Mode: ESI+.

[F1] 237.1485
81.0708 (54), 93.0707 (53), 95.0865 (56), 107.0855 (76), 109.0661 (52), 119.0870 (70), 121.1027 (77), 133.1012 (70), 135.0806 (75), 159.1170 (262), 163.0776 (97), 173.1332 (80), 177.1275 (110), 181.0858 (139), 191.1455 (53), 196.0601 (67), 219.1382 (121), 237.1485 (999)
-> Ion C14H21O3+, likely [M+H]+ of C14H20O3; structure open. (p = 0.86). RT = 3.3 min.
Assigned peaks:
  81.0708: C6H9+ (loss of C8H12O3)
  93.0707: C7H9+ (loss of C7H12O3)
  95.0865: C7H11+ (loss of C7H10O3)
  107.0855: C8H11+ (loss of C6H10O3)
  109.0661: C7H9O+ (loss of C7H12O2)
  133.1012: C10H13+ (loss of C4H8O3)
  135.0806: C9H11O+ (loss of C5H10O2)
  159.1170: C12H15+ (loss of C2H6O3)
  173.1332: C13H17+ (loss of CH2O2 + H2O)
  177.1275: C12H17O+ (loss of C2H4O2)
  181.0858: C10H13O3+ (loss of C4H8)
  219.1382: C14H19O2+ (loss of H2O)
  237.1485: precursor

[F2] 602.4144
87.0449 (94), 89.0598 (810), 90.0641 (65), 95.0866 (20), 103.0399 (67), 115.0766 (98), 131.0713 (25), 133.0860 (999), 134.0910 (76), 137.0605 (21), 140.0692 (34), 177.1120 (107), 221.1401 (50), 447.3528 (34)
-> Ion C28H60NO12+, likely [M+NH4]+ of C28H56O12; structure open. (p = 0.95). RT = 3.6 min.
Assigned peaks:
  87.0449: C4H7O2+
  89.0598: C4H9O2+
  103.0399: C4H7O3+
  115.0766: C6H11O2+
  133.0860: C6H13O3+
  177.1120: C8H17O4+
  221.1401: C10H21O5+

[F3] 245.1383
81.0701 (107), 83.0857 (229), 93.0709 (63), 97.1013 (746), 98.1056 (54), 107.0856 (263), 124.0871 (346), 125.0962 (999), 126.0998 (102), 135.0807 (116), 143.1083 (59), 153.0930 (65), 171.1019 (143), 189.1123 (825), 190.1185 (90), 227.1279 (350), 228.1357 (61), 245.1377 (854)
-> The ion is C12H21O5+. (p = 0.99). RT = 2.6 min.
Assigned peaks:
  81.0701: C6H9+ (loss of C6H12O5)
  83.0857: C6H11+ (loss of C6H10O5)
  93.0709: C7H9+ (loss of C5H12O5)
  97.1013: C7H13+ (loss of C5H8O5)
  107.0856: C8H11+ (loss of C4H10O5)
  125.0962: C8H13O+ (loss of C4H8O4)
  135.0807: C9H11O+ (loss of C3H10O4)
  171.1019: C9H15O3+ (loss of C3H6O2)
  189.1123: C9H17O4+ (loss of C3H4O)
  227.1279: C12H19O4+ (loss of H2O)
  245.1377: precursor

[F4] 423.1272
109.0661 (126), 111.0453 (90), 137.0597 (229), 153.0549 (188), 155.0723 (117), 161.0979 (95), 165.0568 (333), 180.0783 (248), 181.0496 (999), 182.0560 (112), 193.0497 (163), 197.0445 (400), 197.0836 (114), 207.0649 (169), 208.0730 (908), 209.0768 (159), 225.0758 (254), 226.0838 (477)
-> Ion C20H23O10+, likely [M+H]+ of C20H22O10; structure open. (p = 0.98). RT = 2.8 min.
Chance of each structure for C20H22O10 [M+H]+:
  COc1cc(C(=O)C(CO)Oc2c(OC)cc(C(=O)O)cc2OC)cc(OC)c1O (0.47)
  not listed (0.53)
Assigned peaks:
  109.0661: C7H9O+
  111.0453: C6H7O2+
  137.0597: C8H9O2+
  153.0549: C8H9O3+
  181.0496: C9H9O4+
  193.0497: C10H9O4+
  197.0445: C9H9O5+
  207.0649: C11H11O4+
  225.0758: C11H13O5+ (loss of C9H10O5)

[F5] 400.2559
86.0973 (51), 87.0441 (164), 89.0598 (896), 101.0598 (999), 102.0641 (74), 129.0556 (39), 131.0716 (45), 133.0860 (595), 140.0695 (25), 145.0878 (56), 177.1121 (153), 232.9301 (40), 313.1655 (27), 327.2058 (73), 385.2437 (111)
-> Ion C17H38NO9+, likely [M+NH4]+ of C17H34O9; structure open. (p = 0.97). RT = 2.1 min.
Chance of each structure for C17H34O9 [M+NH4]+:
  OCCOCCOCCOCCOCCOCCOCCOCC1CO1 (0.08)
  CCC(=O)OCCOCCOCCOCCOCCOCCOCCO (in silico) (0.06)
  CCOC(=O)CCOCCOCCOCCOCCOCCOCCO (0.04)
  O=CCCOCCOCCOCCOCCOCCOCCOCCO (in silico) (0.04)
  CC(=O)COCCOCCOCCOCCOCCOCCOCCO (in silico) (0.03)
  not listed (0.75)
Assigned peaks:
  87.0441: C4H7O2+
  89.0598: C4H9O2+
  101.0598: C5H9O2+
  131.0716: C6H11O3+
  133.0860: C6H13O3+
  177.1121: C8H17O4+

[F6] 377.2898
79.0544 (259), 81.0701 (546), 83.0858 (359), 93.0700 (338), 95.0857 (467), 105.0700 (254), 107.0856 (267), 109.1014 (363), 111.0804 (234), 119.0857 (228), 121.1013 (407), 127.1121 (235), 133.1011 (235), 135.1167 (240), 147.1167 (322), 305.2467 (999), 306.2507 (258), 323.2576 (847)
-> Precursor ion composition C20H41O6+; no structure assigned. RT = 3.8 min.
Assigned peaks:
  79.0544: C6H7+
  81.0701: C6H9+
  83.0858: C6H11+
  93.0700: C7H9+
  95.0857: C7H11+
  105.0700: C8H9+
  107.0856: C8H11+
  109.1014: C8H13+
  111.0804: C7H11O+
  119.0857: C9H11+
  121.1013: C9H13+
  127.1121: C8H15O+
  133.1011: C10H13+
  135.1167: C10H15+
  147.1167: C11H15+
  305.2467: C20H33O2+ (loss of H8O4)
  323.2576: C20H35O3+ (loss of 3 H2O)

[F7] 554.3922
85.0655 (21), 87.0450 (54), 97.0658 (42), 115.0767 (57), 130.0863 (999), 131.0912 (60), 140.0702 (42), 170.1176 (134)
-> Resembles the [M+H]+ spectrum of PPG (8) (CC(O)COC(C)COC(C)COC(C)COC(C)COC(C)COC(C)COC(C)CO, m/z 483.3528); the precursor differs by +C3H5NO. Formula C27H55NO10, [M+H]+. Treat the relationship as a lead only. RT = 4.0 min.
Assigned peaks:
  115.0767: C6H11O2+
  130.0863: C6H12NO2+
  170.1176: C9H16NO2+

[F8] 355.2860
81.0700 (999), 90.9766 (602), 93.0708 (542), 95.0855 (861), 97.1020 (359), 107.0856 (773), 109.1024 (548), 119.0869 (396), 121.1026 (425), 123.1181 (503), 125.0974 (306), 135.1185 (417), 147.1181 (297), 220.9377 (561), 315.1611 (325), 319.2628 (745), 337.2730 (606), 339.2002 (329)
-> Ion C21H39O4+, likely [M+H]+ of C21H38O4; structure open. (p = 0.85). RT = 4.1 min.
Chance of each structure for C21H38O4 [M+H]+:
  Rioprostil, CCCCC(C)(O)CC=CC1C(O)CC(=O)C1CCCCCCCO (0.25)
  not listed (0.75)
Assigned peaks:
  81.0700: C6H9+
  93.0708: C7H9+
  95.0855: C7H11+
  97.1020: C7H13+
  107.0856: C8H11+
  109.1024: C8H13+
  119.0869: C9H11+
  121.1026: C9H13+
  123.1181: C9H15+
  125.0974: C8H13O+
  147.1181: C11H15+
  319.2628: C21H35O2+ (loss of 2 H2O)
  337.2730: C21H37O3+ (loss of H2O)

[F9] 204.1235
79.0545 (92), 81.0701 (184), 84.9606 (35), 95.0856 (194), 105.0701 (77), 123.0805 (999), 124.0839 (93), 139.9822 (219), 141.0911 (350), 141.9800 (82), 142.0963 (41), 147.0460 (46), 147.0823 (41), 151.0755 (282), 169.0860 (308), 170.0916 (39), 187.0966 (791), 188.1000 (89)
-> Ion C9H18NO4+, likely [M+NH4]+ of C9H14O4; structure open. (p = 0.95). RT = 2.0 min.
Assigned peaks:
  79.0545: C6H7+ (loss of C3H11NO4)
  81.0701: C6H9+ (loss of C3H9NO4)
  95.0856: C7H11+ (loss of C2H7NO4)
  105.0701: C8H9+ (loss of CH9NO4)
  123.0805: C8H11O+ (loss of CH7NO3)
  141.0911: C8H13O2+ (loss of CH5NO2)
  151.0755: C9H11O2+ (loss of 2 H2O + NH3)
  169.0860: C9H13O3+ (loss of H2O + NH3)
  187.0966: C9H15O4+ (loss of NH3)

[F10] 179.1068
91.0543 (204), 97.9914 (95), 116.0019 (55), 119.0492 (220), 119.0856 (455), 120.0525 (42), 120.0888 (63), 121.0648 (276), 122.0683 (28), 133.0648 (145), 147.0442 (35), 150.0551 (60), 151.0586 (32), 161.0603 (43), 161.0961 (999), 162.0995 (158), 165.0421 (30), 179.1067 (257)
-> Ion C11H15O2+, likely [M+H]+ of C11H14O2; structure open. (p = 0.93). RT = 2.8 min.
Assigned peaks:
  91.0543: C7H7+ (loss of C4H8O2)
  119.0492: C8H7O+ (loss of C3H8O)
  119.0856: C9H11+ (loss of C2H4O2)
  121.0648: C8H9O+ (loss of C3H6O)
  133.0648: C9H9O+ (loss of C2H6O)
  161.0961: C11H13O+ (loss of H2O)
  179.1067: precursor

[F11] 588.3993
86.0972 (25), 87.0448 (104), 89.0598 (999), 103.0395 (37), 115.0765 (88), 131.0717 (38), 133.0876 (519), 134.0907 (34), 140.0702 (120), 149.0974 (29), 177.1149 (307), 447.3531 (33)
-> The ion is C27H58NO12+. (p = 0.90). RT = 3.3 min.
Assigned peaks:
  87.0448: C4H7O2+
  89.0598: C4H9O2+
  115.0765: C6H11O2+

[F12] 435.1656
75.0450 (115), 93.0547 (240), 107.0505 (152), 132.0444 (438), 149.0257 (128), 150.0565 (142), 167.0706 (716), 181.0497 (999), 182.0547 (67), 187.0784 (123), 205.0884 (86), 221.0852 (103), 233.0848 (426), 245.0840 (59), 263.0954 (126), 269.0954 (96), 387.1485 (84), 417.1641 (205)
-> Ion C22H27O9+, likely [M+H]+ of C22H26O9; structure open. (p = 0.92). RT = 2.9 min.
Chance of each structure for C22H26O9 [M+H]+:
  Ciwujiatone, COc1cc(C(=O)C2COC(c3cc(OC)c(O)c(OC)c3)C2CO)cc(OC)c1O (0.50)
  not listed (0.50)
Assigned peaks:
  75.0450: C3H7O2+
  93.0547: C3H9O3+
  107.0505: C7H7O+
  167.0706: C9H11O3+
  181.0497: C9H9O4+
  269.0954: C20H13O+ (loss of C2H14O8)

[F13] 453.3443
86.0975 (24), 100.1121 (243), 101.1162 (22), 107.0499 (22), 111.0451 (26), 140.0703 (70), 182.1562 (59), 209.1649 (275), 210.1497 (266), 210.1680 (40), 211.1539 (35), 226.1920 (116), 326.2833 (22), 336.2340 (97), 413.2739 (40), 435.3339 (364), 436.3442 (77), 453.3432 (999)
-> The ion is C24H45N4O4+. (p = 1.00). RT = 2.5 min.
Assigned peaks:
  86.0975: C5H12N+
  100.1121: C6H14N+
  107.0499: C7H7O+
  111.0451: C6H7O2+
  140.0703: C7H10NO2+
  209.1649: C12H21N2O+
  210.1497: C12H20NO2+
  226.1920: C12H24N3O+
  326.2833: C23H36N+ (loss of CH9N3O4)
  435.3339: C24H43N4O3+ (loss of H2O)
  453.3432: precursor

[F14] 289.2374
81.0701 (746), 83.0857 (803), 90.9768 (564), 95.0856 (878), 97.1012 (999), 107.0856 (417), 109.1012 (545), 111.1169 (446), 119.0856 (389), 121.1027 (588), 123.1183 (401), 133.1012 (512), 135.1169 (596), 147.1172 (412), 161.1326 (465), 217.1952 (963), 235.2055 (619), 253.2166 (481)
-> Ion C16H33O4+, likely [M+H]+ of C16H32O4; structure open. (p = 0.98). RT = 3.9 min.
Assigned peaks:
  81.0701: C6H9+
  83.0857: C6H11+
  95.0856: C7H11+ (loss of C9H22O4)
  97.1012: C7H13+ (loss of C9H20O4)
  107.0856: C8H11+ (loss of C8H22O4)
  109.1012: C8H13+ (loss of C8H20O4)
  111.1169: C8H15+ (loss of C8H18O4)
  119.0856: C9H11+ (loss of C7H22O4)
  133.1012: C10H13+ (loss of C6H20O4)
  135.1169: C10H15+ (loss of C6H18O4)
  147.1172: C11H15+ (loss of C5H18O4)
  217.1952: C16H25+ (loss of H8O4)
  235.2055: C16H27O+ (loss of 3 H2O)
  253.2166: C16H29O2+ (loss of 2 H2O)

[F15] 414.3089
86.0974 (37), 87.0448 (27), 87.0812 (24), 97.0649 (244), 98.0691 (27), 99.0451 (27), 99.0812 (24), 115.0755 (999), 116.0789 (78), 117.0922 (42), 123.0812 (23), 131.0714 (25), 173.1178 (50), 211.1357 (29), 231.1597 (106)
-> Unknown. RT = 3.2 min

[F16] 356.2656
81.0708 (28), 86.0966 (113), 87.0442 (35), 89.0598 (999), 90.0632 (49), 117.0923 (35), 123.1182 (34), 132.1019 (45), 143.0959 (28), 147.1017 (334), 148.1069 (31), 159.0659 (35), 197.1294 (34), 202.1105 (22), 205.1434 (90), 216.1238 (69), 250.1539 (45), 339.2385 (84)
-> Formula only (level 4): C17H33N5O3, [M+H]+. RT = 2.7 min.
Assigned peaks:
  86.0966: C5H12N+
  132.1019: C6H14NO2+
  147.1017: C7H15O3+
  339.2385: C17H31N4O3+ (loss of NH3)

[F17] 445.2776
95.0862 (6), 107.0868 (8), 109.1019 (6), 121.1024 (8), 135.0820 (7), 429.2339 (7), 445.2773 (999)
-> Ion C21H42NaO8+, likely [M+Na]+ of C21H42O8; structure open. This ion alone may not settle the call. (p = 0.92). RT = 3.6 min.
Assigned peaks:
  95.0862: C7H11+
  107.0868: C8H11+
  109.1019: C8H13+
  121.1024: C9H13+
  445.2773: precursor

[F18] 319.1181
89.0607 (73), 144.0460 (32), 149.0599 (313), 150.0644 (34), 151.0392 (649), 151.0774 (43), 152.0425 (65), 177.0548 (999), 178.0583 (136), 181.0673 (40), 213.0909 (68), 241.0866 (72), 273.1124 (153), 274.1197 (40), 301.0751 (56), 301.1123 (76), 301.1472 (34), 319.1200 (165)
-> Ion C17H19O6+, likely [M+H]+ of C17H18O6; structure open. (p = 0.97). RT = 2.5 min.
Chance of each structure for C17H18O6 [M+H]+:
  COc1cc(C(=O)C(CO)c2ccc(O)c(OC)c2)ccc1O (0.41)
  Erone, COc1cc(C(=O)C(CO)Oc2ccccc2OC)ccc1O (0.18)
  COc1ccc(C(=O)C(O)Cc2ccc(O)c(OC)c2)c(O)c1 (0.07)
  COc1ccc(O)c(C(=O)C(CO)c2ccc(OC)c(O)c2)c1 (0.04)
  not listed (0.30)
Assigned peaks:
  89.0607: C4H9O2+
  149.0599: C9H9O2+ (loss of C8H10O4)
  151.0392: C8H7O3+ (loss of C9H12O3)
  177.0548: C10H9O3+ (loss of C7H10O3)
  213.0909: C14H13O2+ (loss of C3H6O4)
  241.0866: C15H13O3+ (loss of C2H6O3)
  273.1124: C16H17O4+ (loss of CH2O2)
  319.1200: precursor

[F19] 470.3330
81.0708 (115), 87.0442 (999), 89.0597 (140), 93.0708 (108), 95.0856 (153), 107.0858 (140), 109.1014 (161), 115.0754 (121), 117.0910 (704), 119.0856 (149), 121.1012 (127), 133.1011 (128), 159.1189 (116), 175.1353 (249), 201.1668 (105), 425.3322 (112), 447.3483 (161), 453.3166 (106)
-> The ion is C22H48NO9+. (p = 0.94). RT = 4.2 min.
Assigned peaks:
  81.0708: C6H9+
  87.0442: C4H7O2+
  89.0597: C4H9O2+
  93.0708: C7H9+
  95.0856: C7H11+
  107.0858: C8H11+
  109.1014: C8H13+
  115.0754: C6H11O2+
  117.0910: C6H13O2+
  119.0856: C9H11+
  121.1012: C9H13+
  133.1011: C10H13+

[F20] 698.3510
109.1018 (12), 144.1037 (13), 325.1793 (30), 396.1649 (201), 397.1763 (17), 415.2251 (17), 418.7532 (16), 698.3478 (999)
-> Unassigned. RT = 3.2 min

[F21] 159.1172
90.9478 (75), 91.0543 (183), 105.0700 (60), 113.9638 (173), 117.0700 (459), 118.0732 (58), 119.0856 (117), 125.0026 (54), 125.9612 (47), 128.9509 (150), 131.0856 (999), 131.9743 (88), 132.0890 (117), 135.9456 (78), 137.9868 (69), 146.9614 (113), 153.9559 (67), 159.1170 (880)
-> The ion is C12H15+. (p = 0.97). RT = 2.7 min.
Assigned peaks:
  91.0543: C7H7+ (loss of C5H8)
  105.0700: C8H9+ (loss of C4H6)
  117.0700: C9H9+ (loss of C3H6)
  119.0856: C9H11+ (loss of C3H4)
  131.0856: C10H11+ (loss of C2H4)
  159.1170: precursor

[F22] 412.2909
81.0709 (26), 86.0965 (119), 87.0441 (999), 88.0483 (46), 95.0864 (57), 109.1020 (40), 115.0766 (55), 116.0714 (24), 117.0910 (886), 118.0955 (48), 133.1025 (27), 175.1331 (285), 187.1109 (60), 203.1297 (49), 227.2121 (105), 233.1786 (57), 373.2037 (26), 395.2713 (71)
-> Ion C19H42NO8+, likely [M+NH4]+ of C19H38O8; structure open. (p = 0.94). RT = 3.8 min.
Chance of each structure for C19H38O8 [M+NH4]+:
  CC(O)COC(C)COC(C)COC(C)COC(C)COC(C)COC=O (in silico) (0.14)
  CC(COC(C)COC(C)COC(C)COC(C)COC(C)CO)OC=O (in silico) (0.06)
  not listed (0.80)
Assigned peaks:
  87.0441: C4H7O2+
  95.0864: C7H11+
  115.0766: C6H11O2+
  117.0910: C6H13O2+
  175.1331: C9H19O3+
  187.1109: C13H15O+

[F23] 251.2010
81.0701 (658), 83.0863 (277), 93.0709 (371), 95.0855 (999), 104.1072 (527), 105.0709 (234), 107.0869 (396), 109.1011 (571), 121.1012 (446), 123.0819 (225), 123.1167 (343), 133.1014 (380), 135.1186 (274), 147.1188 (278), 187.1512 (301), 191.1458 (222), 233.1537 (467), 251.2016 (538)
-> The ion is C16H27O2+. (p = 1.00). RT = 4.1 min.
Assigned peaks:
  81.0701: C6H9+ (loss of C10H18O2)
  83.0863: C6H11+ (loss of C10H16O2)
  93.0709: C7H9+ (loss of C9H18O2)
  95.0855: C7H11+ (loss of C9H16O2)
  105.0709: C8H9+ (loss of C8H18O2)
  107.0869: C8H11+ (loss of C8H16O2)
  109.1011: C8H13+ (loss of C8H14O2)
  121.1012: C9H13+ (loss of C7H14O2)
  123.1167: C9H15+ (loss of C7H12O2)
  133.1014: C10H13+ (loss of C6H14O2)
  251.2016: precursor

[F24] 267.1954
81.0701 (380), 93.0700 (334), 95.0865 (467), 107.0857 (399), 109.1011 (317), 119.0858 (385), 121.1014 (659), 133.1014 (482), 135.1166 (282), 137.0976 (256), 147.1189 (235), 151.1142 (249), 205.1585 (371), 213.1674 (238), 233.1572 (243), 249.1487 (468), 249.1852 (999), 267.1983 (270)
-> Ion C16H27O3+, likely [M+H]+ of C16H26O3; structure open. (p = 0.78). RT = 3.9 min.
Chance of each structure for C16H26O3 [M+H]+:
  9-(5-propylfuran-2-yl)nonanoic acid, CCCc1ccc(CCCCCCCCC(=O)O)o1 (0.24)
  5-Butyl-2-furanoctanoic acid, CCCCc1ccc(CCCCCCCC(=O)O)o1 (0.13)
  not listed (0.63)
Assigned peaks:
  81.0701: C6H9+ (loss of C10H18O3)
  93.0700: C7H9+ (loss of C9H18O3)
  95.0865: C7H11+ (loss of C9H16O3)
  107.0857: C8H11+ (loss of C8H16O3)
  109.1011: C8H13+ (loss of C8H14O3)
  119.0858: C9H11+ (loss of C7H16O3)
  121.1014: C9H13+ (loss of C7H14O3)
  133.1014: C10H13+ (loss of C6H14O3)
  135.1166: C10H15+ (loss of C6H12O3)
  205.1585: C14H21O+ (loss of C2H6O2)
  249.1852: C16H25O2+ (loss of H2O)
  267.1983: precursor

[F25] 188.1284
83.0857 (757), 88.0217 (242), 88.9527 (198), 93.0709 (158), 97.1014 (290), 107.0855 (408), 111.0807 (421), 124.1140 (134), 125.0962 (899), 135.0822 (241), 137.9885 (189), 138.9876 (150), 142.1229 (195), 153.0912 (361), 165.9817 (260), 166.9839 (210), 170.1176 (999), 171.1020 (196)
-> Ion C9H18NO3+, likely [M+H]+ of C9H17NO3; structure open. (p = 0.93). RT = 2.1 min.
Chance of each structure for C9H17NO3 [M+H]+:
  9-amino-9-oxononanoic acid, NC(=O)CCCCCCCC(=O)O (0.52)
  8-amino-7-oxononanoic acid, CC(N)C(=O)CCCCCC(=O)O (0.07)
  8-amino-2-methyl-8-oxooctanoic acid, CC(CCCCCC(N)=O)C(=O)O (0.05)
  not listed (0.36)
Assigned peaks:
  83.0857: C6H11+ (loss of C3H7NO3)
  93.0709: C7H9+ (loss of C2H9NO3)
  97.1014: C7H13+ (loss of C2H5NO3)
  107.0855: C8H11+ (loss of CH7NO3)
  111.0807: C7H11O+ (loss of C2H7NO2)
  125.0962: C8H13O+ (loss of CH5NO2)
  142.1229: C8H16NO+ (loss of CH2O2)
  153.0912: C9H13O2+ (loss of H2O + NH3)
  170.1176: C9H16NO2+ (loss of H2O)
  171.1020: C9H15O3+ (loss of NH3)

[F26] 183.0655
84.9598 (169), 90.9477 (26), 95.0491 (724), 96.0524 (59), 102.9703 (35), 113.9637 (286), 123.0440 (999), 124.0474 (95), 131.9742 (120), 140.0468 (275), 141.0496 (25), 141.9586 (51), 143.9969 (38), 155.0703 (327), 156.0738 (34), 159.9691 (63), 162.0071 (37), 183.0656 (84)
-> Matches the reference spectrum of Syringaldehyde. Formula C9H10O4, ion [M+H]+, structure COc1cc(C=O)cc(OC)c1O. RT = 2.3 min.
Assigned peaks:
  95.0491: C6H7O+ (loss of C3H4O3)
  123.0440: C7H7O2+ (loss of C2H4O2)
  155.0703: C8H11O3+ (loss of CO)
  183.0656: precursor

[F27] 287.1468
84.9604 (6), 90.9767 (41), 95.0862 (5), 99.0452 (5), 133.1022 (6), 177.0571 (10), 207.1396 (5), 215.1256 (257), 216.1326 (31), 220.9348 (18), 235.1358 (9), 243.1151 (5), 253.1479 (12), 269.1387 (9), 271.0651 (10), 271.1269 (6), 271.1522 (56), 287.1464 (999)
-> Ion C12H24NaO6+, likely [M+Na]+ of C12H24O6; structure open. (p = 0.96). RT = 2.4 min.
Chance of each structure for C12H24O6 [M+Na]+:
  3-[2-[2-(2-propoxyethoxy)ethoxy]ethoxy]propanoic acid, CCCOCCOCCOCCOCCC(=O)O (0.30)
  CCCOCCOCCOCCOC(=O)C(C)O (in silico) (0.03)
  not listed (0.67)
Assigned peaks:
  215.1256: C9H20NaO4+ (loss of C3H4O2)
  287.1464: precursor

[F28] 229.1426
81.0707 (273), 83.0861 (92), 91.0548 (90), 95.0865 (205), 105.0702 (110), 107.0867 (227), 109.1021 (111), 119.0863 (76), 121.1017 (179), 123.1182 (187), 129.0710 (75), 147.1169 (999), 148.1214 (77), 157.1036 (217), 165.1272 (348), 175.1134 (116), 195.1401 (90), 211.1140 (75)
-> Level 3: C12H20O4 | [M+H]+ | FA 12:2;O2 or isomer. The places of the oxygens and of any double bond are not determined. RT = 3.5 min.
Assigned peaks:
  81.0707: C6H9+ (loss of C6H12O4)
  83.0861: C6H11+ (loss of C6H10O4)
  91.0548: C7H7+ (loss of C5H14O4)
  95.0865: C7H11+ (loss of C5H10O4)
  105.0702: C8H9+ (loss of C4H12O4)
  107.0867: C8H11+ (loss of C4H10O4)
  109.1021: C8H13+ (loss of C4H8O4)
  119.0863: C9H11+ (loss of C3H10O4)
  121.1017: C9H13+ (loss of C3H8O4)
  123.1182: C9H15+ (loss of C3H6O4)
  129.0710: C10H9+ (loss of C2H12O4)
  147.1169: C11H15+ (loss of CH6O4)
  165.1272: C11H17O+ (loss of CH2O2 + H2O)

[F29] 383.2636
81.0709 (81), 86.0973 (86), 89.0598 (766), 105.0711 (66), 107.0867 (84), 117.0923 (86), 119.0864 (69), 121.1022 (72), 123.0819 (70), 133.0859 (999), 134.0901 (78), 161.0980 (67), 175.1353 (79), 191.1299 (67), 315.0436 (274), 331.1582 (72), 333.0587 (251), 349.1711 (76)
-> The ion is C18H39O8+. This ion alone may not settle the call. (p = 0.91). RT = 2.8 min.
Assigned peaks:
  81.0709: C6H9+
  89.0598: C4H9O2+
  105.0711: C8H9+
  107.0867: C8H11+
  117.0923: C6H13O2+
  119.0864: C9H11+
  121.1022: C9H13+
  133.0859: C6H13O3+

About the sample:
Species: Zea mays
Instrument: Q-Exactive
Preparation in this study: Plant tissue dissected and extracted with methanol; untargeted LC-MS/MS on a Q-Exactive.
Material: corn plant tissue
Extract: methanol
Treatment: untreated control
Title: Corn-Bacillus Interaction V
